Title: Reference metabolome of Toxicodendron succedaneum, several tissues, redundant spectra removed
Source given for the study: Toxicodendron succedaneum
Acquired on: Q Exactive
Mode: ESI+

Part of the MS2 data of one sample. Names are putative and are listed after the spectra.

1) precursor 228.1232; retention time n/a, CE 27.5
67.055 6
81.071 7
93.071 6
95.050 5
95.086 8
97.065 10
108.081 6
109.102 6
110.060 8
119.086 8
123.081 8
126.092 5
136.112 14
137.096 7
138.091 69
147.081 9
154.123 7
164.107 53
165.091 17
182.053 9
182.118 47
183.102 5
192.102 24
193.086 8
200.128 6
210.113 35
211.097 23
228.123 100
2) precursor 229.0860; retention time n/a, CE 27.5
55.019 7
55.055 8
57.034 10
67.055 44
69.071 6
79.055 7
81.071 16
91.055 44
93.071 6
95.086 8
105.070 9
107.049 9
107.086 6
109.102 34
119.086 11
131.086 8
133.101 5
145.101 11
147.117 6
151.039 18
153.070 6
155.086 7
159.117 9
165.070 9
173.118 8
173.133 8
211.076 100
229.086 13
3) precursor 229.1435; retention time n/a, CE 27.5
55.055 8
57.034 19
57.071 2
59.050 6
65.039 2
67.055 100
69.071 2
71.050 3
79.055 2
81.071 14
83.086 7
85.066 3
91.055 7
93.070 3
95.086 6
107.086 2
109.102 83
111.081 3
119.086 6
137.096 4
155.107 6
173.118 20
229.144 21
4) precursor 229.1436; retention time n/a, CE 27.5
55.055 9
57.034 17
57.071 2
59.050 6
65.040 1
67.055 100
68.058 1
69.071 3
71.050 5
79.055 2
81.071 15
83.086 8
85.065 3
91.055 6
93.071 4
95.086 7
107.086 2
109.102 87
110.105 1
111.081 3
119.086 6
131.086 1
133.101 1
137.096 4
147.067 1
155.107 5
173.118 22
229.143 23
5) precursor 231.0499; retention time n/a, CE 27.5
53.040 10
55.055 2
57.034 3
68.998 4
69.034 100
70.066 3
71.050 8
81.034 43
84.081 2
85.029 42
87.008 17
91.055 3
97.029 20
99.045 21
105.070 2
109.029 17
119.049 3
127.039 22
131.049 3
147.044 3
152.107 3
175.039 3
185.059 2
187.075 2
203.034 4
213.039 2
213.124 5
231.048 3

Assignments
1 (228.1232): Composition C11H18NO4+; not identified further. (p = 0.98).
Peaks: 228.123 C11H18NO4+ (precursor); 211.097 C11H15O4+; 210.113 C11H16NO3+; 200.128 C10H18NO3+; 193.086 C11H13O3+; 192.102 C11H14NO2+; 183.102 C10H15O3+; 182.118 C10H16NO2+; 165.091 C10H13O2+; 164.107 C10H14NO+; 154.123 C9H16NO+; 147.081 C10H11O+; 138.091 C8H12NO+; 137.096 C9H13O+; 136.112 C9H14N+; 126.092 C7H12NO+; 123.081 C8H11O+; 119.086 C9H11+; 110.060 C6H8NO+; 109.102 C8H13+; 108.081 C7H10N+; 97.065 C6H9O+; 95.086 C7H11+; 95.050 C6H7O+; 93.071 C7H9+; 81.071 C6H9+; 67.055 C5H7+
2 (229.0860): Likely formula C14H12O3 ([M+H]+, ion C14H13O3+). Class: Benzene and substituted derivatives. (p = 0.96).
Possible structures for C14H12O3 [M+H]+ (probability): 5-benzyl-2-hydroxybenzoic acid, O=C(O)c1cc(Cc2ccccc2)ccc1O 38%; none of these 62%
Peaks: 229.086 C14H13O3+ (precursor); 211.076 C14H11O2+; 165.070 C13H9+; 155.086 C12H11+; 153.070 C12H9+; 151.039 C8H7O3+; 145.101 C11H13+; 131.086 C10H11+; 107.049 C7H7O+; 105.070 C8H9+; 93.071 C7H9+; 91.055 C7H7+; 81.071 C6H9+; 79.055 C6H7+; 67.055 C5H7+; 57.034 C3H5O+; 55.055 C4H7+; 55.019 C3H3O+
3 (229.1435): Likely formula C12H20O4 ([M+H]+, ion C12H21O4+).
Peaks: 229.144 C12H21O4+ (precursor); 173.118 C9H17O3+; 155.107 C9H15O2+; 137.096 C9H13O+; 119.086 C9H11+; 109.102 C8H13+; 95.086 C7H11+; 91.055 C7H7+; 83.086 C6H11+; 81.071 C6H9+; 67.055 C5H7+; 59.050 C3H7O+; 57.034 C3H5O+; 55.055 C4H7+
4 (229.1436): Likely formula C12H20O4 ([M+H]+, ion C12H21O4+). (p = 0.96).
Peaks: 229.143 C12H21O4+ (precursor); 173.118 C9H17O3+; 155.107 C9H15O2+; 137.096 C9H13O+; 119.086 C9H11+; 109.102 C8H13+; 95.086 C7H11+; 93.071 C7H9+; 91.055 C7H7+; 83.086 C6H11+; 81.071 C6H9+; 71.050 C4H7O+; 67.055 C5H7+; 59.050 C3H7O+; 57.034 C3H5O+; 55.055 C4H7+
5 (231.0499): Composition C9H11O7+; not identified further.
Possible structures (probability): O=C(O)CC(=O)OCC1OC(O)C(O)C(O)C1O as [M+H-2H2O]+ 44%; O=C1CC(=O)OC2C(O)C(O)OC(CO1)C2O as [M+H-H2O]+ 5%; none of these 51%
Peaks: 231.048 C9H11O7+ (precursor); 127.039 C6H7O3+; 109.029 C6H5O2+; 99.045 C5H7O2+; 97.029 C5H5O2+; 87.008 C3H3O3+; 85.029 C4H5O2+; 81.034 C5H5O+; 71.050 C4H7O+; 69.034 C4H5O+; 53.040 C4H5+
